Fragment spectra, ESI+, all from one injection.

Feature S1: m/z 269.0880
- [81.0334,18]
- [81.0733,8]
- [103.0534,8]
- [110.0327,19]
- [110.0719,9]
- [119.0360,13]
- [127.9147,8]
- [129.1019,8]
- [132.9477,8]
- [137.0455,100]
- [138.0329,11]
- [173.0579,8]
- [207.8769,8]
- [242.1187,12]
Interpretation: Ion C10H13N4O5+, likely [M+H]+ of C10H12N4O5; structure open. Class: Purine nucleosides. (p = 0.90). RT 1.2 min.
Structure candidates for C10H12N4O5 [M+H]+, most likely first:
Inosine, O=c1nc[nH]c2c1ncn2C1OC(CO)C(O)C1O, p=0.17
Allopurinol riboside, OCC1OC(n2ncc3c(O)ncnc32)C(O)C1O, p=0.10
not listed, p=0.73
Peak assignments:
81.0334 C5H5O+
103.0534 C8H7+
110.0719 C5H8N3+
119.0360 C5H3N4+
137.0455 C5H5N4O+

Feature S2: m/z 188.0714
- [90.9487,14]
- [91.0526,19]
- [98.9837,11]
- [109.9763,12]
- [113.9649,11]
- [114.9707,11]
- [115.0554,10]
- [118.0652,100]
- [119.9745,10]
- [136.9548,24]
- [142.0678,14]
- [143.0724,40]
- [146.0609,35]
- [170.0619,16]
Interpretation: Ion formula C11H10NO2+; adduct and structure open. (p = 0.99). RT 1.4 min.
Peak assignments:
115.0554 C9H7+ (C2H3NO2 lost)
118.0652 C8H8N+ (C3H2O2 lost)
146.0609 C9H8NO+ (C2H2O lost)
170.0619 C11H8NO+ (H2O lost)

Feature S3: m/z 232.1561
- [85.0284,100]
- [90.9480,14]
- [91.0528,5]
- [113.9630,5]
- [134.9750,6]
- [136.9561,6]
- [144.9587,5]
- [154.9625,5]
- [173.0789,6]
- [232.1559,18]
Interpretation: acylcarnitine; CAR 4:0; C11H21NO4; [M+H]+. RT 1.5 min.
Peak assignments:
85.0284 C4H5O2+
91.0528 C7H7+
232.1559 C11H22NO4+ precursor

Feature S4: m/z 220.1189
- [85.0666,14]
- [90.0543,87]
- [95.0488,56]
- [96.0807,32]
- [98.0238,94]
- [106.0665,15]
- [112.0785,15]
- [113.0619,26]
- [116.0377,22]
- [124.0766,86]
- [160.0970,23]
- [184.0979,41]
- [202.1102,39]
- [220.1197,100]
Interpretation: [M+H]+ of C9H17NO5: pantothenic acid, CC(C)(CO)C(O)C(=O)NCCC(=O)O. Class: Organooxygen compounds. (p = 0.90). RT 1.9 min.
Structure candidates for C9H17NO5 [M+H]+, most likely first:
pantothenic acid, CC(C)(CO)C(O)C(=O)NCCC(=O)O, p=0.90
not listed, p=0.10
Peak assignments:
85.0666 C5H9O+
90.0543 C3H8NO2+
95.0488 C6H7O+
96.0807 C6H10N+
98.0238 C4H4NO2+
106.0665 C7H8N+
124.0766 C7H10NO+ (C2H8O4 lost)
160.0970 C7H14NO3+ (C2H4O2 lost)
184.0979 C9H14NO3+ (2 H2O lost)
220.1197 C9H18NO5+ precursor

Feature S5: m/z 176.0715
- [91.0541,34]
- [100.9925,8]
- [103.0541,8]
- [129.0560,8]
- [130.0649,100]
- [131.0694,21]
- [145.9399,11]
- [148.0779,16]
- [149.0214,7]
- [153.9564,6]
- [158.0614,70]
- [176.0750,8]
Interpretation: Ion C10H10NO2+, likely [M+H]+ of C10H9NO2; structure open. (p = 0.91). RT 2.3 min.
Peak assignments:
91.0541 C7H7+ (C3H3NO2 lost)
103.0541 C8H7+ (C2H3NO2 lost)
130.0649 C9H8N+ (CH2O2 lost)
158.0614 C10H8NO+ (H2O lost)

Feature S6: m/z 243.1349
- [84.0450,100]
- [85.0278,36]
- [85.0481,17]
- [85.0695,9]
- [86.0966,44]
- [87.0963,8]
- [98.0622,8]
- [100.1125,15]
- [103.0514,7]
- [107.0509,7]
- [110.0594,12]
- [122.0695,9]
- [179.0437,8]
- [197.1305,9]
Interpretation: Ion C11H19N2O4+, likely [M+H]+ of C11H18N2O4; structure open. (p = 0.82). RT 2.5 min.
Structure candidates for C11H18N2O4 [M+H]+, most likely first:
Pyroglutamylleucine, CC(C)CC(NC(=O)C1CCC(=O)N1)C(=O)O, p=0.10
CC(C)CC1NC(=O)C(CCC(=O)O)NC1=O, p=0.05
not listed, p=0.85
Peak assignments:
84.0450 C4H6NO+
85.0278 C4H5O2+
86.0966 C5H12N+
100.1125 C6H14N+
103.0514 C3H7N2O2+
107.0509 C7H7O+
110.0594 C6H8NO+
197.1305 C10H17N2O2+ (CH2O2 lost)

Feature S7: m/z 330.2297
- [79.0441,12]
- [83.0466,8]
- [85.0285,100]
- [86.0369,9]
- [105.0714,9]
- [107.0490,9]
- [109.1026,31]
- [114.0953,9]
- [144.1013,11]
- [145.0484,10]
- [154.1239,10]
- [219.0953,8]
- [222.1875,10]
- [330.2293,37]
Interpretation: acylcarnitine; CAR 10:1;O; C17H31NO5; [M+H]+. The places of the oxygens and of any double bond are not determined. RT 2.6 min.
Peak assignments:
85.0285 C4H5O2+
105.0714 C8H9+
107.0490 C7H7O+
109.1026 C8H13+
144.1013 C7H14NO2+
145.0484 C6H9O4+
154.1239 C9H16NO+
222.1875 C14H24NO+
330.2293 C17H32NO5+ precursor

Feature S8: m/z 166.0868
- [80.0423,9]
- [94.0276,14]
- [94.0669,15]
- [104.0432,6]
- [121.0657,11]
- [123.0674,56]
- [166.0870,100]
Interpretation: Ion C9H12NO2+, likely [M+H]+ of C9H11NO2; structure open. (p = 0.95). RT 2.8 min.
Structure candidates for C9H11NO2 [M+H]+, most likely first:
Cc1cc(NC=O)cc(C)c1O (in silico), p=0.06
Cc1cc(NC=O)cc(O)c1C (in silico), p=0.03
COc1cc2n(c(=O)c1)CCC2 (in silico), p=0.03
not listed, p=0.88
Peak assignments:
94.0276 C5H4NO+ (C4H8O lost)
94.0669 C6H8N+ (C3H4O2 lost)
121.0657 C8H9O+ (CH3NO lost)
166.0870 C9H12NO2+ precursor

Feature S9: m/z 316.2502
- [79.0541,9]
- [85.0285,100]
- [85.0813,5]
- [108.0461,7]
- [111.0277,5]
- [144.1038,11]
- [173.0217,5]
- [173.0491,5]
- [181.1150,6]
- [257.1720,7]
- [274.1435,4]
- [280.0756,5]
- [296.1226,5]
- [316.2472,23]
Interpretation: CAR 10:0, C17H33NO4, [M+H]+; acylcarnitine by its class-specific fragments. The spectrum gives chain length, not branching or attachment site. RT 2.9 min.
Peak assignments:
79.0541 C6H7+
85.0285 C4H5O2+
108.0461 C6H6NO+
144.1038 C7H14NO2+
316.2472 C17H34NO4+ precursor

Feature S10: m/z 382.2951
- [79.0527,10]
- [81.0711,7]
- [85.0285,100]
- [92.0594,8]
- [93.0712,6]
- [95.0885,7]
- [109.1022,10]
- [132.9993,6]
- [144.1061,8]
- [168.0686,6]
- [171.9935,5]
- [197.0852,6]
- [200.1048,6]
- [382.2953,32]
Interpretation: Ion formula C22H40NO4+; adduct and structure open. Class: Fatty Acyls. (p = 0.96). RT 3.1 min.
Peak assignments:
79.0527 C6H7+
81.0711 C6H9+
85.0285 C4H5O2+
93.0712 C7H9+
109.1022 C8H13+
382.2953 C22H40NO4+ precursor

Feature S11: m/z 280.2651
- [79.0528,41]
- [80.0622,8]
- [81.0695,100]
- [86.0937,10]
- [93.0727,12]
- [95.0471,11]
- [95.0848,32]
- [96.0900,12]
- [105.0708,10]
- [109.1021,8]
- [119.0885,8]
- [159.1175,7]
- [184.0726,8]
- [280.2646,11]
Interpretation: Ion formula C18H34NO+; adduct and structure open. (p = 0.99). RT 3.5 min.
Peak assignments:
79.0528 C6H7+
81.0695 C6H9+
95.0848 C7H11+
105.0708 C8H9+
109.1021 C8H13+
280.2646 C18H34NO+ precursor

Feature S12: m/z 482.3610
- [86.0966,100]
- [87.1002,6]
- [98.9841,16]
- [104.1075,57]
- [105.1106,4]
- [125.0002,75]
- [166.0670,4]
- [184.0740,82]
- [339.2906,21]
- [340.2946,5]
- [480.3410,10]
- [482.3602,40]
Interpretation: [M+H]+ of C24H52NO6P. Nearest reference: LPC O-16:0; the fit is partial. Compound class: ether lysophosphatidylcholine. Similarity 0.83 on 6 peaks. RT 3.5 min.
Peak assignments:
86.0966 C5H12N+
98.9841 H4O4P+
104.1075 C5H14NO+
125.0002 C2H6O4P+
184.0740 C5H15NO4P+
482.3602 C24H53NO6P+ precursor

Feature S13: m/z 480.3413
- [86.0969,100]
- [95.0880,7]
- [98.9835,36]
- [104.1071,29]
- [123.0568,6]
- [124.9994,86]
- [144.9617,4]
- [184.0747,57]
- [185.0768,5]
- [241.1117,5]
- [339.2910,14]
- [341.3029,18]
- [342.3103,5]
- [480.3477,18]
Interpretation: Tentative: LPC O-16:1 (C24H50NO6P, [M+H]+). The chain is known only by its carbons and double bonds. Compound class: ether lysophosphatidylcholine. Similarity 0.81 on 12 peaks. RT 3.6 min.
Peak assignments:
86.0969 C5H12N+
98.9835 H4O4P+
104.1071 C5H14NO+
124.9994 C2H6O4P+
339.2910 C21H39O3+
341.3029 C21H41O3+
480.3477 C24H51NO6P+ precursor

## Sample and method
Organism: Mus musculus
Mass spectrometer: maXis
Preparation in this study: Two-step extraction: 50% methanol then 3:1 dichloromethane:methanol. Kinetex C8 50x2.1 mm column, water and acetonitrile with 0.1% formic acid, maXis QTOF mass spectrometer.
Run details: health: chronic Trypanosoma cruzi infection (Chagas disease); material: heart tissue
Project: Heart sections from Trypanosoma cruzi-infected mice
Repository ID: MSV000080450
